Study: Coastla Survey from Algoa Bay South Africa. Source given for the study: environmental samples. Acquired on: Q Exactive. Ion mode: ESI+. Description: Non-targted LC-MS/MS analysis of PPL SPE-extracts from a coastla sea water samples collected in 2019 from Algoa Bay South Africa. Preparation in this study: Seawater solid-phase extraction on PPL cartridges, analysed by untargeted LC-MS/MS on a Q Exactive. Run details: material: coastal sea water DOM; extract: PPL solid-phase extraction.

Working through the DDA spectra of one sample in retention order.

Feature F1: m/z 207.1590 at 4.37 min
81.070 58 C6H9+
99.081 65 C6H11O+
115.076 41
117.055 70
117.091 369 C6H13O2+ (C4H10O2 lost)
131.107 999 C7H15O2+ (C3H8O2 lost)
147.080 38
148.076 34
161.096 50
189.055 36
190.086 47
Call: Likely formula C10H22O4 ([M+H]+, ion C10H23O4+). Likely class: Organooxygen compounds.

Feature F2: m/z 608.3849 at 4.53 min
87.045 140 C4H7O2+
89.060 999 C4H9O2+
131.070 42
133.086 670 C6H13O3+
177.112 158 C8H17O4+
591.358 47
Call: Level 3: C26H54O14 | [M+NH4]+ | HO-PEG13-OH or isomer | OCCOCCOCCOCCOCCOCCOCCOCCOCCOCCOCCOCCOCCO

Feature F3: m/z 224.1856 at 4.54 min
117.091 128 C6H13O2+
127.050 31
131.107 999 C7H15O2+ (C3H11NO2 lost)
189.149 31
206.117 44
207.159 381 C10H23O4+ (NH3 lost)
Call: Likely formula C10H22O4 ([M+NH4]+, ion C10H26NO4+). Likely class: Organooxygen compounds.
Chance of each structure for C10H22O4 [M+NH4]+: COCC(C)OCC(C)OCC(C)O: 0.08 | 3-[3-(3-methoxypropoxy)propoxy]propan-1-ol, COCCCOCCCOCCCO: 0.07 | 1-[1-(2-methoxypropoxy)propan-2-yloxy]propan-2-ol, COC(C)COCC(C)OCC(C)O: 0.07 | 1-[2-(2-methoxypropoxy)propoxy]propan-2-ol, COC(C)COC(C)COCC(C)O: 0.03 | not listed: 0.75

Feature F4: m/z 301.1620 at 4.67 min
163.073 999 C6H7N6+
177.088 128
195.099 176 C7H11N6O+
207.099 45 C8H11N6O+ (C3H10O3 lost)
209.115 59 C8H13N6O+ (C3H8O3 lost)
225.109 39
239.125 60 C9H15N6O2+ (C2H6O2 lost)
Call: Likely formula C11H20N6O4 ([M+H]+, ion C11H21N6O4+).
Chance of each structure: COCNc1nc(N(CO)COC)nc(N(CO)COC)n1 as [M+H-H2O]+: 0.18 | COCNc1nc(NC(C)=O)nc(N(COC)COC)n1 as [M+H]+: 0.07 | COCN(CO)c1nc(NCO)nc(N(COC)COC)n1 as [M+H-H2O]+: 0.06 | COCNc1nc(N(C)COC)nc(N(C=O)COC)n1 as [M+H]+: 0.04 | not listed: 0.65

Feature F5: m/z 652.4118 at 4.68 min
87.045 146 C4H7O2+
89.060 999 C4H9O2+
131.070 48 C6H11O3+
133.086 650 C6H13O3+
177.112 133 C8H17O4+
635.383 34
Call: C28H58O15, [M+NH4]+: HO-PEG14-OH or an isomer (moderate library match). O(CCO)CCOCCOCCOCCOCCOCCOCCOCCOCCOCCOCCOCCOCCO

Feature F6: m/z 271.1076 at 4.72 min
163.073 91
165.088 251
180.081 999 C13H10N+ (C2H5NO3 lost)
182.096 198 C13H12N+ (C2H3NO3 lost)
195.099 52
208.076 71 C14H10NO+ (CH5NO2 lost)
209.114 47
210.091 678 C14H12NO+ (CH3NO2 lost)
236.070 38 C15H10NO2+ (H2O + NH3 lost)
253.097 91 C15H13N2O2+ (H2O lost)
254.081 536 C15H12NO3+ (NH3 lost)
Call: [M+H]+ of 10,11-Dihydro-10,11-dihydroxycarbamazepine (C15H14N2O3); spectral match. NC(=O)N1c2ccccc2C(O)C(O)c2ccccc21. Compound class: Benzazepines.

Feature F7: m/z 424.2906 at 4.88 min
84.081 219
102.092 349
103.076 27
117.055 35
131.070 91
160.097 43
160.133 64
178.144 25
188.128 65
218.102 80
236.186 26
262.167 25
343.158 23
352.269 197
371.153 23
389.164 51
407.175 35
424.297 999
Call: No confident match or formula.

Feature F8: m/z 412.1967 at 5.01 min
111.081 311 C7H11O+
117.055 203 C5H9O3+
146.081 228
257.118 191
271.133 222 C17H19O3+
285.149 199 C18H21O3+
299.128 232 C18H19O4+
313.143 302 C19H21O4+ (CH9NO4 lost)
317.138 277 C18H21O5+ (C2H9NO3 lost)
331.154 501 C19H23O5+ (CH7NO3 lost)
341.138 205 C20H21O5+ (H9NO3 lost)
349.127 279
349.165 336 C19H25O6+ (CH5NO2 lost)
359.149 598 C20H23O6+ (2 H2O + NH3 lost)
377.121 341
377.160 999 C20H25O7+ (H2O + NH3 lost)
395.132 360
395.171 543 C20H27O8+ (NH3 lost)
Call: Composition C20H30NO8+; not identified further.

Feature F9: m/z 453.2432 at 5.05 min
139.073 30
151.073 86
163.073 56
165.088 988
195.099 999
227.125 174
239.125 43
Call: Unassigned.

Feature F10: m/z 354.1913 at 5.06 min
116.071 249
133.065 106 C9H9O+
142.086 178
160.097 207 C7H14NO3+
231.101 103
233.117 210 C14H17O3+
245.117 107 C15H17O3+
273.113 110 C16H17O4+ (C2H11NO2 lost)
273.149 189 C17H21O3+ (CH7NO3 lost)
291.123 165 C16H19O5+ (C2H9NO lost)
291.159 106 C17H23O4+ (CH5NO2 lost)
294.171 125 C16H24NO4+ (C2H4O2 lost)
301.144 208 C18H21O4+ (2 H2O + NH3 lost)
319.118 293
319.154 355 C18H23O5+ (H2O + NH3 lost)
337.128 330
337.165 244 C18H25O6+ (NH3 lost)
354.192 999 precursor
Call: Composition C18H28NO6+; not identified further.

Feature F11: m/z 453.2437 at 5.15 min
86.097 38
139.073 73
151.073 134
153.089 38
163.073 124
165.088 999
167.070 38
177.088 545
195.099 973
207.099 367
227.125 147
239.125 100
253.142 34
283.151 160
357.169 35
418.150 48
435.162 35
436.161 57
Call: Not annotated.

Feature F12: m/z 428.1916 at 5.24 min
111.044 202 C6H7O2+
117.055 244 C5H9O3+
131.070 254 C6H11O3+
287.132 257
305.138 186 C17H21O5+
315.123 257 C18H19O5+
329.139 265 C19H21O5+ (CH9NO4 lost)
333.134 331 C18H21O6+ (C2H9NO3 lost)
347.149 431 C19H23O6+ (CH7NO3 lost)
357.133 187 C20H21O6+ (H9NO3 lost)
361.128 209 C19H21O7+ (CH9NO2 lost)
365.160 422 C19H25O7+ (CH5NO2 lost)
375.143 535
375.182 302
379.137 196
393.154 999 C20H25O8+ (H2O + NH3 lost)
393.194 238
411.165 523 C20H27O9+ (NH3 lost)
Call: Likely formula C20H26O9 ([M+NH4]+, ion C20H30NO9+).

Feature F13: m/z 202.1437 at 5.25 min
82.066 52 C5H8N+
83.086 31
95.086 44 C7H11+
96.045 51 C5H6NO+
96.081 50 C6H10N+
110.060 117 C6H8NO+ (C4H12O2 lost)
110.097 448 C7H12N+ (C3H8O3 lost)
138.091 999 C8H12NO+ (C2H8O2 lost)
140.107 134 C8H14NO+ (C2H6O2 lost)
170.117 552 C9H16NO2+ (CH4O lost)
Call: Likely formula C10H19NO3 ([M+H]+, ion C10H20NO3+).

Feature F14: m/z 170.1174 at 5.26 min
82.066 64 C5H8N+ (C4H8O2 lost)
85.065 300 C5H9O+ (C4H7NO lost)
93.070 94 C7H9+ (C2H7NO2 lost)
95.086 465 C7H11+ (C2H5NO2 lost)
96.045 68 C5H6NO+ (C4H10O lost)
96.081 46 C6H10N+ (C3H6O2 lost)
97.065 108 C6H9O+ (C3H7NO lost)
108.081 37
110.060 687 C6H8NO+ (C3H8O lost)
110.097 278 C7H12N+ (C2H4O2 lost)
113.096 104 C7H13O+ (C2H3NO lost)
120.081 38
123.081 36
127.112 183 C8H15O+ (HNCO lost)
128.071 31
138.091 999 C8H12NO+ (CH4O lost)
140.107 517 C8H14NO+ (CH2O lost)
170.117 785 precursor
Call: Composition C9H16NO2+; not identified further.

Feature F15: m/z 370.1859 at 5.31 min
87.045 61 C4H7O2+
89.060 58 C4H9O2+
101.060 38
103.039 59 C4H7O3+
117.055 999 C5H9O3+
117.091 39
131.070 915 C6H11O3+
141.091 103 C8H13O2+
145.086 33
161.081 109 C7H13O4+
175.097 93 C8H15O4+
275.128 43 C16H19O4+ (C2H9NO3 lost)
289.143 56 C17H21O4+ (CH7NO3 lost)
307.154 45 C17H23O5+ (CH5NO2 lost)
317.138 70 C18H21O5+ (2 H2O + NH3 lost)
335.149 127 C18H23O6+ (H2O + NH3 lost)
353.159 72 C18H25O7+ (NH3 lost)
353.216 32
Call: Likely formula C18H24O7 ([M+NH4]+, ion C18H28NO7+).

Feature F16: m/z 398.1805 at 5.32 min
115.076 364 C6H11O2+
126.092 367
151.073 356
165.089 549
195.100 285
275.128 272 C16H19O4+
289.144 246 C17H21O4+
299.164 245
303.123 330 C17H19O5+ (C2H9NO3 lost)
317.138 538 C18H21O5+ (CH7NO3 lost)
317.175 260
335.149 565 C18H23O6+ (CH5NO2 lost)
345.133 476 C19H21O6+ (2 H2O + NH3 lost)
345.170 395
363.143 999 C19H23O7+ (H2O + NH3 lost)
363.181 464
381.154 784 C19H25O8+ (NH3 lost)
398.182 307 precursor
Call: Composition C19H28NO8+; not identified further.

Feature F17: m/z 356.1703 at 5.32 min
117.055 340 C5H9O3+
207.101 240 C12H15O3+
215.107 268 C14H15O2+
229.122 240 C15H17O2+
233.117 248 C14H17O3+
243.101 258 C15H15O3+
247.133 209 C15H19O3+
261.113 309 C15H17O4+ (C2H9NO3 lost)
275.128 458 C16H19O4+ (CH7NO3 lost)
279.123 244 C15H19O5+ (C2H7NO2 lost)
289.108 236 C16H17O5+ (CH9NO2 lost)
293.139 465 C16H21O5+ (CH5NO2 lost)
303.123 391 C17H19O5+ (2 H2O + NH3 lost)
303.160 405
307.118 261 C16H19O6+ (CH7NO lost)
321.134 999 C17H21O6+ (H2O + NH3 lost)
321.170 500
339.143 692 C17H23O7+ (NH3 lost)
Call: Likely formula C17H22O7 ([M+NH4]+, ion C17H26NO7+).

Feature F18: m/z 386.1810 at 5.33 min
203.107 213 C13H15O2+
231.101 207
245.117 239 C15H17O3+
259.133 237 C16H19O3+
273.113 257 C16H17O4+
277.144 208 C16H21O4+
287.128 239 C17H19O4+ (CH9NO4 lost)
291.123 331 C16H19O5+ (C2H9NO3 lost)
305.139 530 C17H21O5+ (CH7NO3 lost)
309.134 240 C16H21O6+ (C2H7NO2 lost)
319.118 212 C17H19O6+ (CH9NO2 lost)
323.149 474 C17H23O6+ (CH5NO2 lost)
333.133 496 C18H21O6+ (2 H2O + NH3 lost)
333.171 432
337.129 268 C17H21O7+ (CH7NO lost)
351.144 999 C18H23O7+ (H2O + NH3 lost)
351.181 332
369.155 510 C18H25O8+ (NH3 lost)
Call: Likely formula C18H24O8 ([M+NH4]+, ion C18H28NO8+).

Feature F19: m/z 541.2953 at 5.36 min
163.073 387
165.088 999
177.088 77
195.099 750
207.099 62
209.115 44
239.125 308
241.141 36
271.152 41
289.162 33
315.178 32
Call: No annotation.

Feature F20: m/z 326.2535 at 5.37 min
99.081 42 C6H11O+
115.076 87 C6H11O2+
117.055 148 C5H9O3+
117.091 999 C6H13O2+
126.092 56
131.070 146 C6H11O3+
175.133 311 C9H19O3+
193.144 58 C9H21O4+
203.107 32
231.101 38
233.175 64 C12H25O4+ (C3H11NO2 lost)
245.117 46
263.128 60
273.112 38
291.123 108
291.158 49
309.133 108
309.227 402 C15H33O6+ (NH3 lost)
Call: Likely formula C15H32O6 ([M+NH4]+, ion C15H36NO6+). Likely class: Organooxygen compounds.

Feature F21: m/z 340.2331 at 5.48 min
103.076 118 C5H11O2+
117.055 310 C5H9O3+
117.091 70 C6H13O2+
131.070 999 C6H11O3+
145.086 71 C7H13O3+
259.133 33
277.143 36
287.128 35
305.138 77
323.148 67
323.206 61 C15H31O7+ (NH3 lost)
Call: Likely formula C15H30O7 ([M+NH4]+, ion C15H34NO7+).

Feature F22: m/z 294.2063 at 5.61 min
121.065 437 C8H9O+
149.096 999 C10H13O+
294.206 439 precursor
Call: Composition C17H28NO3+; not identified further.

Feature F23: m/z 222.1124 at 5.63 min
120.081 50 C8H10N+
149.023 999 C8H5O3+ (C4H11N lost)
162.091 69 C10H12NO+ (C2H4O2 lost)
190.086 49 C11H12NO2+ (CH4O lost)
204.101 40
222.112 930 precursor
Call: Composition C12H16NO3+; not identified further.

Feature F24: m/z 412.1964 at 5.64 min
87.045 69 C4H7O2+
101.060 129 C5H9O2+
115.076 59 C6H11O2+
117.055 40 C5H9O3+
131.070 999 C6H11O3+
145.086 57 C7H13O3+
175.097 86 C8H15O4+
285.148 39
299.128 41 C18H19O4+
313.143 45 C19H21O4+ (CH9NO4 lost)
317.139 59 C18H21O5+ (C2H9NO3 lost)
331.154 79 C19H23O5+ (CH7NO3 lost)
349.165 69 C19H25O6+ (CH5NO2 lost)
359.149 90 C20H23O6+ (2 H2O + NH3 lost)
363.144 45 C19H23O7+ (CH7NO lost)
377.160 160 C20H25O7+ (H2O + NH3 lost)
395.170 94 C20H27O8+ (NH3 lost)
412.195 42 precursor
Call: Tentative composition C20H30NO8+.

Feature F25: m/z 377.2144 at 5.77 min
163.073 362
177.088 999
207.099 612
239.125 83 C8H19N2O6+
253.141 40 C9H21N2O6+
269.135 110
283.151 133 C11H19N6O3+ (C3H10O3 lost)
Call: Level 2: C14H28N6O6 | [M+H]+ | COCN(CO)c1nc(N(COC)COC)nc(N(COC)COC)n1

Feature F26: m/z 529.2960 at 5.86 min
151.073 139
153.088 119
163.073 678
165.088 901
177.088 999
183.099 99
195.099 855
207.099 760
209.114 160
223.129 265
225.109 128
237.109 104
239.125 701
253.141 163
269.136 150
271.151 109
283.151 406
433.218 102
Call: No annotation.

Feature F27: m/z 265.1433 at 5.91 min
107.086 253 C8H11+
123.044 312 C7H7O2+
139.039 124 C7H7O3+
145.101 140 C11H13+
159.081 113 C11H11O+
159.117 140 C12H15+
173.096 114 C12H13O+ (C3H8O3 lost)
173.132 134 C13H17+ (C2H4O4 lost)
187.075 129 C12H11O2+ (C3H10O2 lost)
187.112 212 C13H15O+ (C2H6O3 lost)
201.127 406 C14H17O+ (CH2O2 + H2O lost)
205.122 174 C13H17O2+ (C2H4O2 lost)
211.112 124 C15H15O+ (3 H2O lost)
219.138 169 C14H19O2+ (CH2O2 lost)
229.122 470 C15H17O2+ (2 H2O lost)
247.053 152
247.133 999 C15H19O3+ (H2O lost)
265.143 774 precursor
Call: Composition C15H21O4+; not identified further. Likely class: Prenol lipids.

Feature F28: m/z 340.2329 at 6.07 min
117.055 109 C5H9O3+
117.091 174 C6H13O2+
131.070 999 C6H11O3+
145.086 34
175.133 50 C9H19O3+
207.122 31
305.138 54
323.148 54
323.206 57
Call: Likely formula C15H30O7 ([M+NH4]+, ion C15H34NO7+).

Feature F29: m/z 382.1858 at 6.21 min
87.045 242 C4H7O2+
97.065 165 C6H9O+
115.076 458 C6H11O2+
116.071 341
131.070 999 C6H11O3+
133.050 196 C5H9O4+
145.086 409 C7H13O3+
287.128 207 C17H19O4+ (C2H9NO3 lost)
301.144 264 C18H21O4+ (CH7NO3 lost)
305.139 173 C17H21O5+ (C2H7NO2 lost)
319.155 311 C18H23O5+ (CH5NO2 lost)
329.138 208 C19H21O5+ (2 H2O + NH3 lost)
329.175 217
333.134 174 C18H21O6+ (CH7NO lost)
347.149 529 C19H23O6+ (H2O + NH3 lost)
347.186 287
365.159 520
382.184 228 precursor
Call: Composition C19H28NO7+; not identified further.
